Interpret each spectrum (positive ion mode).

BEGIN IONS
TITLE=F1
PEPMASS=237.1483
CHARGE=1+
159.1167 999 C12H15+ loss of C2H6O3
219.1377 952 C14H19O2+ loss of H2O
205.1221 927 C13H17O2+ loss of CH4O
161.1323 902 C12H17+ loss of C2H4O3
237.1482 301 C14H21O3+ precursor
177.1272 299 C12H17O+ loss of C2H4O2
131.0855 270
191.1429 245 C13H19O+ loss of CH2O2
119.0857 221 C9H11+ loss of C5H10O3
187.1116 210 C13H15O+ loss of CH6O2
121.1013 196
133.1012 189
135.1168 154 C10H15+ loss of C4H6O3
107.0858 143 C8H11+ loss of C6H10O3
105.0702 135 C8H9+ loss of C6H12O3
163.1116 103 C11H15O+ loss of C3H6O2
177.0912 100 C11H13O2+ loss of C3H8O
149.0960 93 C10H13O+ loss of C4H8O2
END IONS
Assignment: Ion C14H21O3+, likely [M+H]+ of C14H20O3; structure open. Retention time: 9.5 min.

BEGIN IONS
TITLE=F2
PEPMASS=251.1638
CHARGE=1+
251.1640 999 C15H23O3+ precursor
195.1016 718 C11H15O3+ loss of C4H8
219.1380 542 C14H19O2+ loss of CH4O
173.1325 304 C13H17+ loss of C2H6O3
139.0390 124 C7H7O3+ loss of C8H16
191.1431 123 C13H19O+ loss of C2H4O2
145.1012 98
131.0856 86
95.0496 78 C6H7O+ loss of C9H16O2
233.1537 74 C15H21O2+ loss of H2O
107.0859 66 C8H11+ loss of C7H12O3
121.1014 64
81.0705 63 C6H9+ loss of C9H14O3
95.0860 60 C7H11+ loss of C8H12O3
109.1016 54 C8H13+ loss of C7H10O3
93.0704 50 C7H9+ loss of C8H14O3
119.0858 47 C9H11+ loss of C6H12O3
135.0805 45 C9H11O+ loss of C6H12O2
END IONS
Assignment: Ion C15H23O3+, likely [M+H]+ of C15H22O3; structure open. Retention time: 9.7 min.

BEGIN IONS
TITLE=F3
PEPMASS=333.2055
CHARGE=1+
333.2052 999 C20H29O4+ precursor
109.1015 546 C8H13+
315.1956 518 C20H27O3+ loss of H2O
81.0705 475 C6H9+
95.0860 437 C7H11+
109.0651 419 C7H9O+
93.0704 387 C7H9+
107.0859 372 C8H11+
121.1014 345
119.0857 334 C9H11+
133.1013 330
145.1012 322
135.1169 304 C10H15+ loss of C10H14O4
105.0702 292 C8H9+
151.1118 281 C10H15O+ loss of C10H14O3
79.0549 280 C6H7+
91.0547 274 C7H7+
131.0856 270
END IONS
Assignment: The ion is C20H29O4+. Retention time: 9.6 min.

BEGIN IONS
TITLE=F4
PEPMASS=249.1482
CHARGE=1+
249.1485 999 C15H21O3+ precursor
231.1379 996 C15H19O2+ loss of H2O
179.0703 343 C10H11O3+ loss of C5H10
121.1014 246
189.1274 192 C13H17O+ loss of C2H4O2
171.1168 117 C13H15+ loss of C2H6O3
95.0860 115 C7H11+ loss of C8H10O3
203.1431 113 C14H19O+ loss of CH2O2
119.0858 112 C9H11+ loss of C6H10O3
81.0705 106 C6H9+ loss of C9H12O3
133.1012 104
175.0754 102 C11H11O2+ loss of C4H10O
213.1275 102 C15H17O+ loss of 2 H2O
107.0859 96 C8H11+ loss of C7H10O3
93.0704 91 C7H9+ loss of C8H12O3
185.1325 86 C14H17+ loss of CH2O2 + H2O
105.0703 85 C8H9+ loss of C7H12O3
175.1116 85 C12H15O+ loss of C3H6O2
END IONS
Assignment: Ion C15H21O3+, likely [M+H]+ of C15H20O3; structure open. Retention time: 9.7 min.

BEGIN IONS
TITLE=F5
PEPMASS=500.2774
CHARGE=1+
359.2581 999 C23H35O3+ loss of C2H8NO4P
311.2580 739 C19H35O3+ loss of C6H8NO4P
93.0704 554 C7H9+
81.0705 547 C6H9+
95.0860 492 C7H11+
91.0547 478 C7H7+
131.0857 443
107.0859 415 C8H11+
119.0857 412 C9H11+
105.0703 379 C8H9+
79.0548 371 C6H7+
133.1014 327
121.1014 322
145.1011 315
117.0702 278 C9H9+
109.1015 246 C8H13+
159.1168 245 C12H15+
95.0496 215 C6H7O+
END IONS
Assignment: [M+H]+ of LPE 20:5, C25H42NO7P (rule-based lipid annotation). Retention time: 9.7 min.

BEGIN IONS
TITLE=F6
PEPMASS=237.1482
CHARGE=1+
219.1379 999 C14H19O2+ loss of H2O
159.1168 996 C12H15+ loss of C2H6O3
161.1324 980 C12H17+ loss of C2H4O3
205.1223 966 C13H17O2+ loss of CH4O
237.1478 366 C14H21O3+ precursor
131.0856 327
177.1273 270 C12H17O+ loss of C2H4O2
119.0857 268 C9H11+ loss of C5H10O3
191.1430 254 C13H19O+ loss of CH2O2
121.1013 246
133.1013 230
187.1117 192 C13H15O+ loss of CH6O2
107.0859 178 C8H11+ loss of C6H10O3
105.0702 168 C8H9+ loss of C6H12O3
135.1168 167 C10H15+ loss of C4H6O3
93.0703 130 C7H9+ loss of C7H12O3
81.0705 125 C6H9+ loss of C8H12O3
163.1116 119 C11H15O+ loss of C3H6O2
END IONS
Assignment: Ion C14H21O3+, likely [M+H]+ of C14H20O3; structure open. Retention time: 9.7 min.

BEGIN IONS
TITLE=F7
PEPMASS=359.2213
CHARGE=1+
359.2209 999 C22H31O4+ precursor
93.0704 554 C7H9+
81.0705 479 C6H9+
105.0703 477 C8H9+
91.0547 470 C7H7+
131.0857 452
119.0857 430 C9H11+
107.0859 422 C8H11+
133.1013 421
79.0549 406 C6H7+
145.1012 405
95.0861 404 C7H11+
143.0857 355 C11H11+
117.0702 353 C9H9+
109.0652 351 C7H9O+
121.1015 337
157.1012 330 C12H13+
341.2111 330 C22H29O3+ loss of H2O
END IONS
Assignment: Ion C22H31O4+, likely [M+H]+ of C22H30O4; structure open. Retention time: 9.5 min.
Possible structures for C22H30O4 [M+H]+ (probability): Canrenoic acid, CC12CCC(=O)C=C1C=CC1C2CCC2(C)C1CCC2(O)CCC(=O)O: 24%; 13-epi-13-J4-NeuroP, CCC1C(=O)C=CC1C=CC(O)CC=CCC=CCC=CCCC(=O)O: 4%; other: 72%

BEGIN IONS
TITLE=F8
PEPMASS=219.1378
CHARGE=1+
219.1382 999 C14H19O2+ precursor
159.1169 156 C12H15+ loss of C2H4O2
177.0910 109 C11H13O2+ loss of C3H6
204.1145 97 C13H16O2+•
173.1325 92 C13H17+ loss of CH2O2
187.1118 90 C13H15O+ loss of CH4O
203.1430 79
145.1012 69
131.0856 66
190.0988 62 C12H14O2+•
201.1275 59 C14H17O+ loss of H2O
191.1431 56 C13H19O+ loss of CO
109.0652 48 C7H9O+ loss of C7H10O
119.0857 45 C9H11+ loss of C5H8O2
105.0703 42 C8H9+ loss of C6H10O2
159.0807 37 C11H11O+ loss of C3H8O
121.1014 36
135.0804 36 C9H11O+ loss of C5H8O
END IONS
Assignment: The ion is C14H19O2+. Retention time: 9.7 min.

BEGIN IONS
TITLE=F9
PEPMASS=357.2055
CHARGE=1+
357.2046 999 C22H29O4+ precursor
93.0704 340 C7H9+
95.0860 334 C7H11+
81.0705 333 C6H9+
105.0702 331 C8H9+
131.0857 313
91.0547 302 C7H7+
119.0858 283 C9H11+
145.1011 271
79.0548 270 C6H7+
107.0859 270 C8H11+
117.0702 267 C9H9+
129.0700 266 C10H9+
169.1010 242 C13H13+ loss of C9H16O4
109.1016 235 C8H13+
339.1956 235 C22H27O3+ loss of H2O
109.0651 226 C7H9O+
133.1013 220
END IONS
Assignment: The ion is C22H29O4+. Retention time: 9.5 min.

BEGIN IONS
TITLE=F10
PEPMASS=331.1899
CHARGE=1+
331.1892 999 C20H27O4+ precursor
313.1794 371 C20H25O3+ loss of H2O
81.0704 299 C6H9+
107.0858 252 C8H11+
93.0703 240 C7H9+
133.1012 238
105.0702 235 C8H9+
119.0857 224 C9H11+
95.0860 215 C7H11+
109.0651 208 C7H9O+
131.0856 200
91.0547 196 C7H7+
121.1013 195
145.1011 195
79.0548 185 C6H7+
271.1691 175 C18H23O2+ loss of C2H4O2
149.0961 170 C10H13O+ loss of C10H14O3
109.1014 167 C8H13+
END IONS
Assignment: The ion is C20H27O4+. Retention time: 9.6 min.

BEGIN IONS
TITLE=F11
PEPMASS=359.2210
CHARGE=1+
359.2205 999 C22H31O4+ precursor
93.0704 747 C7H9+
107.0859 658 C8H11+
105.0703 650 C8H9+
91.0547 649 C7H7+
81.0705 647 C6H9+
131.0856 616
149.0962 609 C10H13O+
95.0860 579 C7H11+
79.0549 576 C6H7+
119.0857 560 C9H11+
133.1012 553
145.1012 502
109.0651 467 C7H9O+
117.0701 466 C9H9+
85.0290 464 C4H5O2+
121.0649 458 C8H9O+
157.1012 450 C12H13+
END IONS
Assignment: Ion C22H31O4+, likely [M+H]+ of C22H30O4; structure open. Retention time: 9.6 min.
Possible structures for C22H30O4 [M+H]+ (probability): Canrenoic acid, CC12CCC(=O)C=C1C=CC1C2CCC2(C)C1CCC2(O)CCC(=O)O: 24%; 13-epi-13-J4-NeuroP, CCC1C(=O)C=CC1C=CC(O)CC=CCC=CCC=CCCC(=O)O: 4%; other: 72%

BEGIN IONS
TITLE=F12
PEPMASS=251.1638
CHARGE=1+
219.1379 999 C14H19O2+ loss of CH4O
173.1325 558 C13H17+ loss of C2H6O3
251.1635 195 C15H23O3+ precursor
191.1430 146 C13H19O+ loss of C2H4O2
145.1011 144
131.0856 132
233.1534 81 C15H21O2+ loss of H2O
121.1013 72
81.0705 64 C6H9+ loss of C9H14O3
95.0860 60 C7H11+ loss of C8H12O3
107.0859 59 C8H11+ loss of C7H12O3
119.0857 59 C9H11+ loss of C6H12O3
135.0805 52 C9H11O+ loss of C6H12O2
133.1012 51
93.0703 50 C7H9+ loss of C8H14O3
109.1015 49 C8H13+ loss of C7H10O3
105.0702 48 C8H9+ loss of C7H14O3
159.1168 43 C12H15+ loss of C3H8O3
END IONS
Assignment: Ion C15H23O3+, likely [M+H]+ of C15H22O3; structure open. Retention time: 9.6 min.

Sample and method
Source given for the study: environmental samples
MS platform: Q Exactive
Run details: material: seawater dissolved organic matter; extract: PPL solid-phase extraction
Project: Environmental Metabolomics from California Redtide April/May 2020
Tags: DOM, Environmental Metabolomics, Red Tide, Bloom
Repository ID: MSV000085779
